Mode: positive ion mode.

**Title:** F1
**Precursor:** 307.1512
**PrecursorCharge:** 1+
307.1520: 100 = C15H24NaO5+ (precursor)
115.0757: 18 = C6H11O2+
97.0652: 12 = C6H9O+
209.1172: 12 = C12H17O3+
191.1067: 9 = C12H15O2+
99.0445: 9 = C5H7O2+
289.1429: 8
227.1273: 8 = C12H19O4+
109.0652: 7 = C7H9O+
95.0860: 6 = C7H11+
107.0858: 6 = C8H11+
113.0600: 6 = C6H9O2+
95.0496: 6 = C6H7O+
123.0807: 6
ID: Ion C15H24NaO5+, likely [M+Na]+ of C15H24O5; structure open. RT = 6.6 min

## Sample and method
Source given for the study: Lingulodinium
Instrument: Q Exactive
Study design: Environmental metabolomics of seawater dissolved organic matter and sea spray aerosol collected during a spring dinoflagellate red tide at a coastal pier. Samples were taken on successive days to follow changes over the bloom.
Sample: method: positive mode; setting: coastal pier, red tide bloom; material: sea spray aerosol (PPL extracted)
Title: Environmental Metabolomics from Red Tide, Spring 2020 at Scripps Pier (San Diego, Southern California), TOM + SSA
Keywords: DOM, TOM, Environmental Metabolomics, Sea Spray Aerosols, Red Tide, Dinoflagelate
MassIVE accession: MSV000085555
